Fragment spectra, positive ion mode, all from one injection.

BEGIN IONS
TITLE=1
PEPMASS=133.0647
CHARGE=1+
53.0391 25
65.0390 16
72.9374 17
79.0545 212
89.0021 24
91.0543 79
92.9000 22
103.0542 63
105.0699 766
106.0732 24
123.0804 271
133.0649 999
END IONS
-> Ion formula C9H9O+; adduct and structure open. Likely class: Benzene and substituted derivatives. Estimated probability 1.00. RT = 6.3 min.
Fragment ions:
m/z 79.0545 C6H7+ (loss of C3H2O)
m/z 91.0543 C7H7+ (loss of C2H2O)
m/z 103.0542 C8H7+ (loss of CH2O)
m/z 105.0699 C8H9+ (loss of CO)
m/z 133.0649 C9H9O+ (precursor)

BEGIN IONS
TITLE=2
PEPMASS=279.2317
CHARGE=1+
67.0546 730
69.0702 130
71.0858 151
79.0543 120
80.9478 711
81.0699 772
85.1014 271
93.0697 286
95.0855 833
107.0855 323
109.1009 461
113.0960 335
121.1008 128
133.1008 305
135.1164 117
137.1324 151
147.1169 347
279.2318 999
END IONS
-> Ion formula C18H31O2+; adduct and structure open. Likely class: Fatty Acyls. Estimated probability 1.00. RT = 6.5 min.
Fragment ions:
m/z 67.0546 C5H7+
m/z 69.0702 C5H9+
m/z 71.0858 C5H11+
m/z 79.0543 C6H7+
m/z 81.0699 C6H9+
m/z 85.1014 C6H13+
m/z 93.0697 C7H9+
m/z 95.0855 C7H11+
m/z 107.0855 C8H11+
m/z 109.1009 C8H13+
m/z 113.0960 C7H13O+
m/z 121.1008 C9H13+
m/z 133.1008 C10H13+
m/z 135.1164 C10H15+
m/z 137.1324 C10H17+
m/z 147.1169 C11H15+
m/z 279.2318 C18H31O2+ (precursor)

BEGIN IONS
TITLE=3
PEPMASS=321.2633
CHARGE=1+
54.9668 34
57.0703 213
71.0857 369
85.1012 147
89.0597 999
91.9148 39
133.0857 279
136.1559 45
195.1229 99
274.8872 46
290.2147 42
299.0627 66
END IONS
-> C17H37O5+; most likely C17H36O5 as [M+H]+. No structure assigned. Likely class: Organooxygen compounds. Estimated probability 0.98. RT = 5.9 min.
Structure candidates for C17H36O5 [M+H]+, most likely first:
2-[2-[2-(2-nonoxyethoxy)ethoxy]ethoxy]ethanol, CCCCCCCCCOCCOCCOCCOCCO (30%)
2-[2-[2-[2-(7-methyloctoxy)ethoxy]ethoxy]ethoxy]ethanol, CC(C)CCCCCCOCCOCCOCCOCCO (4%)
something else (66%)
Fragment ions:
m/z 57.0703 C4H9+
m/z 71.0857 C5H11+
m/z 85.1012 C6H13+
m/z 195.1229 C8H19O5+

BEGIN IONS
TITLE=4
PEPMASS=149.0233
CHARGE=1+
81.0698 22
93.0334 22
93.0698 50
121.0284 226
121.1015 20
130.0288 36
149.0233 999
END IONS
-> Ion formula C8H5O3+; adduct and structure open. Estimated probability 1.00. RT = 6.7 min.
Fragment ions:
m/z 93.0334 C6H5O+ (loss of C2O2)
m/z 121.0284 C7H5O2+ (loss of CO)
m/z 149.0233 C8H5O3+ (precursor)

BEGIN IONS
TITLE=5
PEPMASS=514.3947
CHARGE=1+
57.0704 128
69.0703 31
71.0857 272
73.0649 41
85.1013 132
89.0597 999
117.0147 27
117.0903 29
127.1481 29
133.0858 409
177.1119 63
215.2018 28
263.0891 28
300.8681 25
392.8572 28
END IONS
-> C25H56NO9+; most likely C25H52O9 as [M+NH4]+. No structure assigned. Likely class: Organooxygen compounds. Estimated probability 0.96. RT = 5.9 min.
Structure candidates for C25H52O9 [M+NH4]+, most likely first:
CCCCCCCCCOCCOCCOCCOCCOCCOCCOCCOCCO (46%)
CC(C)CCCCCCOCCOCCOCCOCCOCCOCCOCCOCCO (in silico) (3%)
something else (51%)
Fragment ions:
m/z 57.0704 C4H9+
m/z 71.0857 C5H11+
m/z 73.0649 C4H9O+
m/z 85.1013 C6H13+
m/z 89.0597 C4H9O2+
m/z 133.0858 C6H13O3+
m/z 177.1119 C8H17O4+

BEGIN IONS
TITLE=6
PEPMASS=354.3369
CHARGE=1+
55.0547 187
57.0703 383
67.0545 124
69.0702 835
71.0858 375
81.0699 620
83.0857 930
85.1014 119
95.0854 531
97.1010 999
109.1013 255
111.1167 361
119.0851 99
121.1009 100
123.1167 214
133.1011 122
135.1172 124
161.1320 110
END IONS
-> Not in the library, but it fragments like FA 22:1 amide offset by +15.9949 = +O. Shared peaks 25, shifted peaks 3. Formula C22H43NO2, [M+H]+. Most simply an extra oxygen (hydroxylated or oxidized form), position undetermined. The scaffold is a hypothesis. RT = 6.6 min.
Fragment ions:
m/z 55.0547 C4H7+
m/z 57.0703 C4H9+
m/z 67.0545 C5H7+
m/z 69.0702 C5H9+
m/z 71.0858 C5H11+
m/z 81.0699 C6H9+
m/z 83.0857 C6H11+
m/z 85.1014 C6H13+
m/z 95.0854 C7H11+
m/z 97.1010 C7H13+
m/z 109.1013 C8H13+
m/z 111.1167 C8H15+
m/z 121.1009 C9H13+
m/z 123.1167 C9H15+
m/z 135.1172 C10H15+

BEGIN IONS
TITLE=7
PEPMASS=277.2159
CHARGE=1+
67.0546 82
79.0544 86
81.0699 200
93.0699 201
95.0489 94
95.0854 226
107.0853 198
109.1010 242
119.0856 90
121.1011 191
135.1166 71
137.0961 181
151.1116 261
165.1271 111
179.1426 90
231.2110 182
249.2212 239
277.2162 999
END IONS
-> Ion formula C18H29O2+; adduct and structure open. Estimated probability 1.00. RT = 6.0 min.
Fragment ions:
m/z 67.0546 C5H7+
m/z 79.0544 C6H7+
m/z 81.0699 C6H9+
m/z 93.0699 C7H9+
m/z 95.0489 C6H7O+
m/z 95.0854 C7H11+
m/z 107.0853 C8H11+
m/z 109.1010 C8H13+
m/z 119.0856 C9H11+
m/z 121.1011 C9H13+
m/z 135.1166 C10H15+
m/z 137.0961 C9H13O+
m/z 151.1116 C10H15O+
m/z 165.1271 C11H17O+
m/z 179.1426 C12H19O+ (loss of C6H10O)
m/z 231.2110 C17H27+ (loss of CH2O2)
m/z 249.2212 C17H29O+ (loss of CO)
m/z 277.2162 C18H29O2+ (precursor)

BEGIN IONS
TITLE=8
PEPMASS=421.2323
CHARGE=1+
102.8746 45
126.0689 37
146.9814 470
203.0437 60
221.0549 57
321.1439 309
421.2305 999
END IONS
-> C18H39NaO7P+; most likely C18H39O7P as [M+Na]+. No structure assigned. Likely class: Organic phosphoric acids and derivatives. Estimated probability 1.00. RT = 6.5 min.
Structure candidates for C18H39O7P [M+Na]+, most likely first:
Tri(butoxyethyl)phosphate, CCCCOCCOP(=O)(OCCOCCCC)OCCOCCCC (17%)
something else (83%)
Fragment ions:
m/z 146.9814 C2H5NaO4P+
m/z 203.0437 C6H13NaO4P+
m/z 221.0549 C6H15NaO5P+
m/z 321.1439 C12H27NaO6P+
m/z 421.2305 C18H39NaO7P+ (precursor)

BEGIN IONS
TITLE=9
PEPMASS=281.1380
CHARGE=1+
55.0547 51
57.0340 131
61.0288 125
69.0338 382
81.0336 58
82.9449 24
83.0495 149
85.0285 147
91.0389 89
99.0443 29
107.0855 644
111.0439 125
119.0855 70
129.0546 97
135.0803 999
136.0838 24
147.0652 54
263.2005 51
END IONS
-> Ion formula C15H21O5+; adduct and structure open. Estimated probability 1.00. RT = 5.5 min.
Structure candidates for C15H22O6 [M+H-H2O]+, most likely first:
Cc1ccc(C2OC(CO)C(O)C(C(O)CO)O2)cc1C (27%)
Cc1ccc(C2OCC(O)C(C(O)C(O)CO)O2)cc1C (9%)
Cc1ccc(C2OCC(O)C(C(O)C(O)CO)O2)c(C)c1 (7%)
something else (57%)
Fragment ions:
m/z 55.0547 C4H7+
m/z 57.0340 C3H5O+
m/z 61.0288 C2H5O2+
m/z 69.0338 C4H5O+
m/z 81.0336 C5H5O+
m/z 83.0495 C5H7O+
m/z 85.0285 C4H5O2+
m/z 91.0389 C3H7O3+
m/z 107.0855 C8H11+
m/z 111.0439 C6H7O2+
m/z 119.0855 C9H11+
m/z 129.0546 C6H9O3+
m/z 135.0803 C9H11O+
m/z 147.0652 C6H11O4+

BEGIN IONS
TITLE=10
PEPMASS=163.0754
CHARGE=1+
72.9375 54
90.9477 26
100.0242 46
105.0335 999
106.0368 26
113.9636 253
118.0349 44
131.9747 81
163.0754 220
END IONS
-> Ion formula C10H11O2+; adduct and structure open. Estimated probability 0.92. RT = 6.6 min.
Structure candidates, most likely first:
Benzoylacetone, CC(=O)CC(=O)c1ccccc1 as [M+H]+ (30%)
Allyl benzoate, C=CCOC(=O)c1ccccc1 as [M+H]+ (6%)
2-hydroxypropyl benzoate, CC(O)COC(=O)c1ccccc1 as [M+H-H2O]+ (5%)
3-hydroxypropyl benzoate, O=C(OCCCO)c1ccccc1 as [M+H-H2O]+ (3%)
something else (56%)
Fragment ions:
m/z 105.0335 C7H5O+ (loss of C3H6O)
m/z 163.0754 C10H11O2+ (precursor)

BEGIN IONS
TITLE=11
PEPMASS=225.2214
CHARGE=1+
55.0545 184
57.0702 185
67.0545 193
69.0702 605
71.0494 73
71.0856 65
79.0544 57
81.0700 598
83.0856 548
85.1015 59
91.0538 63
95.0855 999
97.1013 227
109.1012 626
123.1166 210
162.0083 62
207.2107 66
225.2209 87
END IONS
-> Ion formula C15H29O+; adduct and structure open. Estimated probability 1.00. RT = 6.3 min.
Fragment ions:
m/z 55.0545 C4H7+
m/z 57.0702 C4H9+
m/z 67.0545 C5H7+
m/z 69.0702 C5H9+
m/z 71.0494 C4H7O+
m/z 71.0856 C5H11+
m/z 79.0544 C6H7+
m/z 81.0700 C6H9+
m/z 83.0856 C6H11+
m/z 85.1015 C6H13+
m/z 95.0855 C7H11+
m/z 97.1013 C7H13+
m/z 109.1012 C8H13+
m/z 123.1166 C9H15+
m/z 207.2107 C15H27+ (loss of H2O)
m/z 225.2209 C15H29O+ (precursor)

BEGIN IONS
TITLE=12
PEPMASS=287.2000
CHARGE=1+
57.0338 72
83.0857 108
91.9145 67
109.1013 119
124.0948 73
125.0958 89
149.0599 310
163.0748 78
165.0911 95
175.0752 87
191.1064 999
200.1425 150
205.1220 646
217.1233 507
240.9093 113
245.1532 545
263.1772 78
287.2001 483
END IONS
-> Ion formula C19H27O2+; adduct and structure open. Likely class: Prenol lipids. Estimated probability 0.99. RT = 5.6 min.
Fragment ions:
m/z 57.0338 C3H5O+
m/z 83.0857 C6H11+
m/z 109.1013 C8H13+
m/z 125.0958 C8H13O+
m/z 149.0599 C9H9O2+
m/z 163.0748 C10H11O2+
m/z 165.0911 C10H13O2+
m/z 175.0752 C11H11O2+
m/z 191.1064 C12H15O2+ (loss of C7H12)
m/z 205.1220 C13H17O2+ (loss of C6H10)
m/z 245.1532 C16H21O2+ (loss of C3H6)
m/z 287.2001 C19H27O2+ (precursor)

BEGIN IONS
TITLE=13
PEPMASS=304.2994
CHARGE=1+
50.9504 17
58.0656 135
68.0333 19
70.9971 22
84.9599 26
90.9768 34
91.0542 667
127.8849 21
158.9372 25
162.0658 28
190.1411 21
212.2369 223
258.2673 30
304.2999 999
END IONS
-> [M]+ of C21H38N: Benzododecinium, CCCCCCCCCCCC[N+](C)(C)Cc1ccccc1, or an isomer much like it. Likely class: Benzene and substituted derivatives. Estimated probability 0.95. RT = 6.3 min.
Structure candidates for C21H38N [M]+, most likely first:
Benzododecinium, CCCCCCCCCCCC[N+](C)(C)Cc1ccccc1 (95%)
something else (5%)
Fragment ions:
m/z 58.0656 C3H8N+
m/z 91.0542 C7H7+
m/z 212.2369 C14H30N+ (loss of C7H8)
m/z 304.2999 C21H38N+ (precursor)

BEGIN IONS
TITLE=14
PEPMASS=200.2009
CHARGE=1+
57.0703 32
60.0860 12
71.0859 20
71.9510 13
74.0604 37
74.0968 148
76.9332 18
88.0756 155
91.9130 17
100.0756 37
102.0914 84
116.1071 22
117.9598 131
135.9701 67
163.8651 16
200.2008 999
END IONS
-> C12H26NO+; most likely C12H25NO as [M+H]+. No structure assigned. Likely class: Fatty Acyls. Estimated probability 1.00. RT = 6.0 min.
Structure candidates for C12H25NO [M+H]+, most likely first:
N,N-diethyloctanamide, CCCCCCCC(=O)N(CC)CC (9%)
Dodecanamide, CCCCCCCCCCCC(N)=O (7%)
something else (84%)
Fragment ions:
m/z 57.0703 C4H9+
m/z 71.0859 C5H11+
m/z 74.0604 C3H8NO+
m/z 74.0968 C4H12N+
m/z 88.0756 C4H10NO+
m/z 100.0756 C5H10NO+
m/z 102.0914 C5H12NO+ (loss of C7H14)
m/z 116.1071 C6H14NO+ (loss of C6H12)
m/z 200.2008 C12H26NO+ (precursor)

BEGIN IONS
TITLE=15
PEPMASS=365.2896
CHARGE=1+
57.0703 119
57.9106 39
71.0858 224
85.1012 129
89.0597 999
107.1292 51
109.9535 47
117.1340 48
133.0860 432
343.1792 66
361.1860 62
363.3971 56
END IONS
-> C19H41O6+; most likely C19H40O6 as [M+H]+. No structure assigned. Likely class: Organooxygen compounds. Estimated probability 0.96. RT = 5.9 min.
Structure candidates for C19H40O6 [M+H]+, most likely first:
3,6,9,12,15-Pentaoxatetracosan-1-ol, CCCCCCCCCOCCOCCOCCOCCOCCO (30%)
CC(C)CCCCCCOCCOCCOCCOCCOCCO (12%)
CCCCCC(C)CCOCCOCCOCCOCCOCCO (4%)
CCC(C)CCCCCOCCOCCOCCOCCOCCO (4%)
something else (50%)
Fragment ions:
m/z 57.0703 C4H9+
m/z 71.0858 C5H11+
m/z 85.1012 C6H13+
m/z 89.0597 C4H9O2+
m/z 133.0860 C6H13O3+

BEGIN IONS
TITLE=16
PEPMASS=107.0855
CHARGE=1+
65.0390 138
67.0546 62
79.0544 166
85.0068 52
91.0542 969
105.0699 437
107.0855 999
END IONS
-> Ion formula C8H11+; adduct and structure open. Estimated probability 1.00. RT = 5.5 min.
Fragment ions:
m/z 65.0390 C5H5+ (loss of C3H6)
m/z 67.0546 C5H7+ (loss of C3H4)
m/z 79.0544 C6H7+ (loss of C2H4)
m/z 91.0542 C7H7+ (loss of CH4)
m/z 107.0855 C8H11+ (precursor)

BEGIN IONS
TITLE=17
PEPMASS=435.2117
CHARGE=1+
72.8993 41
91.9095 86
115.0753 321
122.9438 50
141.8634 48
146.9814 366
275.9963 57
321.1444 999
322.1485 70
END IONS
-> C18H37NaO8P+; most likely C18H37O8P as [M+Na]+. No structure assigned. Likely class: Organic phosphoric acids and derivatives. Estimated probability 0.95. RT = 6.2 min.
Structure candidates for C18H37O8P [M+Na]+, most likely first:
bis(2-butoxyethyl) 2-(4-oxobutoxy)ethyl phosphate, CCCCOCCOP(=O)(OCCOCCCC)OCCOCCCC=O (11%)
CCCCOCCOP(=O)(OCCOCCCC)OCCOC(=O)CCC (in silico) (8%)
CCCCOCCOP(=O)(OCCOCCCC)OCCOC(=O)C(C)C (in silico) (3%)
something else (78%)
Fragment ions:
m/z 115.0753 C6H11O2+
m/z 146.9814 C2H5NaO4P+
m/z 321.1444 C12H27NaO6P+

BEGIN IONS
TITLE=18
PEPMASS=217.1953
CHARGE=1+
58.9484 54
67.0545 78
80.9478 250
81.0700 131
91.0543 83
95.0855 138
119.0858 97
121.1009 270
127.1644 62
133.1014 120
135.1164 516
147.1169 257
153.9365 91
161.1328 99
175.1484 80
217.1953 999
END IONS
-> Ion formula C16H25+; adduct and structure open. Estimated probability 1.00. RT = 6.3 min.
Fragment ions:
m/z 67.0545 C5H7+
m/z 81.0700 C6H9+
m/z 91.0543 C7H7+
m/z 95.0855 C7H11+
m/z 119.0858 C9H11+ (loss of C7H14)
m/z 121.1009 C9H13+ (loss of C7H12)
m/z 133.1014 C10H13+ (loss of C6H12)
m/z 135.1164 C10H15+ (loss of C6H10)
m/z 147.1169 C11H15+ (loss of C5H10)
m/z 161.1328 C12H17+ (loss of C4H8)
m/z 175.1484 C13H19+ (loss of C3H6)
m/z 217.1953 C16H25+ (precursor)

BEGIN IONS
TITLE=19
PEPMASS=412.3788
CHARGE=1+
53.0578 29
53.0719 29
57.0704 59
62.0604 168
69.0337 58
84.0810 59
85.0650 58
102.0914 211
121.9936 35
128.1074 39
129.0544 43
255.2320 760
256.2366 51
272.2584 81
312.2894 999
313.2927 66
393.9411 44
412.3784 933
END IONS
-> C25H50NO3+; most likely C25H49NO3 as [M+H]+. No structure assigned. Likely class: Fatty Acyls. Estimated probability 0.88. RT = 6.4 min.
Structure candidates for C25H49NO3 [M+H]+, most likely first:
CCCCCCCCCCCCCC(=O)OCCN1C(C)(C)CC(O)CC1(C)C (in silico) (18%)
something else (82%)
Fragment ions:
m/z 57.0704 C4H9+
m/z 62.0604 C2H8NO+
m/z 69.0337 C4H5O+
m/z 84.0810 C5H10N+
m/z 85.0650 C5H9O+
m/z 102.0914 C5H12NO+
m/z 129.0544 C6H9O3+
m/z 255.2320 C16H31O2+
m/z 272.2584 C16H34NO2+
m/z 312.2894 C19H38NO2+
m/z 412.3784 C25H50NO3+ (precursor)

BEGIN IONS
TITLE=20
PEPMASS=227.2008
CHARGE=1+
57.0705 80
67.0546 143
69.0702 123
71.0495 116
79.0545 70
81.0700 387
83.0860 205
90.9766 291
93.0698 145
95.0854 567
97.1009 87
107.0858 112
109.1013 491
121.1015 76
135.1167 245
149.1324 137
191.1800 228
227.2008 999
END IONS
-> C14H27O2+; most likely C14H26O2 as [M+H]+. No structure assigned. Estimated probability 0.90. RT = 5.8 min.
Structure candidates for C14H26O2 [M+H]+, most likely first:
oxacyclopentadecan-8-one, O=C1CCCCCCCOCCCCCC1 (6%)
14-hydroxytetradec-9-en-2-one, CC(=O)CCCCCCC=CCCCCO (5%)
tetradeca-5,9-diene-1,14-diol, OCCCCC=CCCC=CCCCCO (4%)
something else (85%)
Fragment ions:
m/z 57.0705 C4H9+
m/z 67.0546 C5H7+
m/z 69.0702 C5H9+
m/z 71.0495 C4H7O+
m/z 79.0545 C6H7+
m/z 81.0700 C6H9+
m/z 83.0860 C6H11+
m/z 93.0698 C7H9+
m/z 95.0854 C7H11+
m/z 97.1009 C7H13+
m/z 107.0858 C8H11+
m/z 109.1013 C8H13+
m/z 121.1015 C9H13+
m/z 149.1324 C11H17+ (loss of C3H10O2)
m/z 191.1800 C14H23+ (loss of 2 H2O)
m/z 227.2008 C14H27O2+ (precursor)

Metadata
Sample origin: Homo sapiens
Acquired on: Q Exactive
Run details: method: C18 positive mode Q Exactive; sampling clock time: 23:15; time: Visit2; material: blood plasma; clinical group: sleep deprivation; extract: methanol-water (4:1)
Dataset: ONR Primary - Human-Plasma
